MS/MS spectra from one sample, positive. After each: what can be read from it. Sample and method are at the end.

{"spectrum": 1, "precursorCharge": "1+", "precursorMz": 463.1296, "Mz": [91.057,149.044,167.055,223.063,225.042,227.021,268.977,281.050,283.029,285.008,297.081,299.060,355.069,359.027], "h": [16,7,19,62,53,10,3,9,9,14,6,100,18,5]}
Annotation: Composition C23H22F3N2O3S+; not identified further. It comes off at 10.9 min.
Assigned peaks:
- 91.057 C4H11S+
- 297.081 C20H10FN2+
- 299.060 C16H13NO3S+•
- 359.027 C17H9F2N2O3S+

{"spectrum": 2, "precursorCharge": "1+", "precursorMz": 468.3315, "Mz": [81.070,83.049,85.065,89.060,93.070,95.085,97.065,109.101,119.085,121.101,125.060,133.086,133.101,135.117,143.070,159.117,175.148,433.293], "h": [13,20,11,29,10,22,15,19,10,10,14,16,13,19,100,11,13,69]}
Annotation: Ion C26H46NO6+, likely [M+NH4]+ of C26H42O6; structure open. It comes off at 10.9 min.
Assigned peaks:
- 81.070 C6H9+
- 83.049 C5H7O+
- 85.065 C5H9O+
- 93.070 C7H9+
- 95.085 C7H11+
- 97.065 C6H9O+
- 109.101 C8H13+
- 119.085 C9H11+
- 125.060 C7H9O2+
- 135.117 C10H15+
- 143.070 C7H11O3+
- 159.117 C12H15+
- 175.148 C13H19+
- 433.293 C26H41O5+ (loss of H2O + NH3)

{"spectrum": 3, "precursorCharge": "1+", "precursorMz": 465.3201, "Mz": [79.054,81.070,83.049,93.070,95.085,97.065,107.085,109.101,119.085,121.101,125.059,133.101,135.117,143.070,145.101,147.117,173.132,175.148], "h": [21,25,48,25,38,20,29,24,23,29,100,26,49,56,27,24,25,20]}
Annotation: Composition C27H45O6+; not identified further. It comes off at 11.0 min.
Assigned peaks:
- 79.054 C6H7+
- 81.070 C6H9+
- 83.049 C5H7O+
- 93.070 C7H9+
- 95.085 C7H11+
- 97.065 C6H9O+
- 107.085 C8H11+
- 109.101 C8H13+
- 119.085 C9H11+
- 125.059 C7H9O2+
- 135.117 C10H15+
- 143.070 C7H11O3+
- 147.117 C11H15+
- 173.132 C13H17+
- 175.148 C13H19+

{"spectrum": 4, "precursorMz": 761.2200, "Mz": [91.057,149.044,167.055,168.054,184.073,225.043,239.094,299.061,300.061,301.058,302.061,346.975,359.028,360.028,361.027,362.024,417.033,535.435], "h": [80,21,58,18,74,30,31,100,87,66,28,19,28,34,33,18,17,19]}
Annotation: Unassigned. It comes off at 11.1 min.

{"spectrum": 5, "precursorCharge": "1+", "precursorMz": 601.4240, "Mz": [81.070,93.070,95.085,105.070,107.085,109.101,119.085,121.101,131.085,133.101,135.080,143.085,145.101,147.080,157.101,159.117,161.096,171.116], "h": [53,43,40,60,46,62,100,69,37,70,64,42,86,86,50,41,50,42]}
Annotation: Composition C40H57O4+; not identified further. It comes off at 11.1 min.
Assigned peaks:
- 81.070 C6H9+
- 93.070 C7H9+
- 95.085 C7H11+
- 105.070 C8H9+
- 107.085 C8H11+
- 109.101 C8H13+
- 119.085 C9H11+
- 131.085 C10H11+
- 135.080 C9H11O+
- 143.085 C11H11+
- 147.080 C10H11O+
- 157.101 C12H13+
- 159.117 C12H15+
- 161.096 C11H13O+
- 171.116 C13H15+

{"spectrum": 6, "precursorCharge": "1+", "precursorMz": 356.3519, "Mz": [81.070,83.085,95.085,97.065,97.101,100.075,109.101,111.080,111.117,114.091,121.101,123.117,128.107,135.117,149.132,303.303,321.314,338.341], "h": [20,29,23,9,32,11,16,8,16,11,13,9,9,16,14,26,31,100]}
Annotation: Composition C22H46NO2+; not identified further. It comes off at 11.1 min.
Assigned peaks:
- 81.070 C6H9+
- 83.085 C6H11+
- 95.085 C7H11+
- 97.065 C6H9O+
- 97.101 C7H13+
- 100.075 C5H10NO+
- 109.101 C8H13+
- 111.080 C7H11O+
- 111.117 C8H15+
- 114.091 C6H12NO+
- 123.117 C9H15+
- 128.107 C7H14NO+
- 135.117 C10H15+
- 149.132 C11H17+
- 303.303 C22H39+ (loss of 2 H2O + NH3)
- 321.314 C22H41O+ (loss of H2O + NH3)
- 338.341 C22H44NO+ (loss of H2O)

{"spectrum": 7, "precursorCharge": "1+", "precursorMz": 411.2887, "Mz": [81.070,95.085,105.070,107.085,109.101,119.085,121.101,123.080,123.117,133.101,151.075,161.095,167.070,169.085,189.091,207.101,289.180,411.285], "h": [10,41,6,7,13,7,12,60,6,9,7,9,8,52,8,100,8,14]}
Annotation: Ion formula probably C27H39O3+. It comes off at 11.1 min.
Assigned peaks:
- 81.070 C6H9+
- 95.085 C7H11+
- 105.070 C8H9+
- 107.085 C8H11+
- 109.101 C8H13+
- 119.085 C9H11+
- 123.080 C8H11O+
- 123.117 C9H15+
- 151.075 C9H11O2+
- 161.095 C11H13O+
- 167.070 C9H11O3+
- 169.085 C9H13O3+
- 189.091 C12H13O2+
- 207.101 C12H15O3+
- 289.180 C18H25O3+
- 411.285 precursor

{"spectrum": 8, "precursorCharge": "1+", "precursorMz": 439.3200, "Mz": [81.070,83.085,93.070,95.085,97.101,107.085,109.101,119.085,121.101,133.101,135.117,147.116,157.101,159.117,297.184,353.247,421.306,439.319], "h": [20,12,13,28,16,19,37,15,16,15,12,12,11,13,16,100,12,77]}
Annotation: Composition C29H43O3+; not identified further. It comes off at 11.2 min.
Assigned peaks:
- 81.070 C6H9+
- 83.085 C6H11+
- 93.070 C7H9+
- 95.085 C7H11+
- 97.101 C7H13+
- 107.085 C8H11+
- 109.101 C8H13+
- 119.085 C9H11+
- 135.117 C10H15+
- 147.116 C11H15+
- 157.101 C12H13+
- 159.117 C12H15+
- 297.184 C20H25O2+
- 353.247 C24H33O2+ (loss of C5H10O)
- 439.319 precursor

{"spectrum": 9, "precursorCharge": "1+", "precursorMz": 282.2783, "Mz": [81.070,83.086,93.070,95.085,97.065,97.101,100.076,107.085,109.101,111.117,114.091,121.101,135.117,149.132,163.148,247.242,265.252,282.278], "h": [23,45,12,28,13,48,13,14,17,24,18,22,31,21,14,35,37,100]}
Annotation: Composition C18H36NO+; not identified further. It comes off at 11.2 min.
Assigned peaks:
- 81.070 C6H9+
- 83.086 C6H11+
- 93.070 C7H9+
- 95.085 C7H11+
- 97.065 C6H9O+
- 97.101 C7H13+
- 100.076 C5H10NO+
- 107.085 C8H11+
- 109.101 C8H13+
- 111.117 C8H15+
- 114.091 C6H12NO+
- 135.117 C10H15+
- 149.132 C11H17+
- 247.242 C18H31+ (loss of H2O + NH3)
- 265.252 C18H33O+ (loss of NH3)
- 282.278 precursor

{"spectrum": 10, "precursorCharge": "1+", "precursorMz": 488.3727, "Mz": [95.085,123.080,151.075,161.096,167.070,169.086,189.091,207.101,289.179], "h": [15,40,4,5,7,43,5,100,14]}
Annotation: Composition C30H50NO4+; not identified further. It comes off at 11.3 min.
Assigned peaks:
- 95.085 C7H11+
- 123.080 C8H11O+
- 151.075 C9H11O2+
- 161.096 C11H13O+
- 167.070 C9H11O3+
- 169.086 C9H13O3+
- 189.091 C12H13O2+
- 207.101 C12H15O3+
- 289.179 C18H25O3+

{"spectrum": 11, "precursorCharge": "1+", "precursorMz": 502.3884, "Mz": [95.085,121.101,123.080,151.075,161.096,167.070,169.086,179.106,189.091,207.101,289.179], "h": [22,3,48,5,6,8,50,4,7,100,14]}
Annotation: Composition C31H52NO4+; not identified further. It comes off at 11.4 min.
Assigned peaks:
- 95.085 C7H11+
- 123.080 C8H11O+
- 151.075 C9H11O2+
- 161.096 C11H13O+
- 167.070 C9H11O3+
- 169.086 C9H13O3+
- 189.091 C12H13O2+
- 207.101 C12H15O3+
- 289.179 C18H25O3+

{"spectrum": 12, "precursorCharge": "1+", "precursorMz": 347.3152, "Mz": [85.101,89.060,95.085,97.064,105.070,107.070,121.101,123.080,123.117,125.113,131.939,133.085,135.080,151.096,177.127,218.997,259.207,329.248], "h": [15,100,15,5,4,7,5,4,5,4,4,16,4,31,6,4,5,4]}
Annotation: Composition C20H43O4+; not identified further. Class: Organooxygen compounds. It comes off at 11.4 min.
Assigned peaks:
- 85.101 C6H13+
- 95.085 C7H11+
- 97.064 C6H9O+
- 107.070 C4H11O3+
- 123.117 C9H15+
- 151.096 C6H15O4+
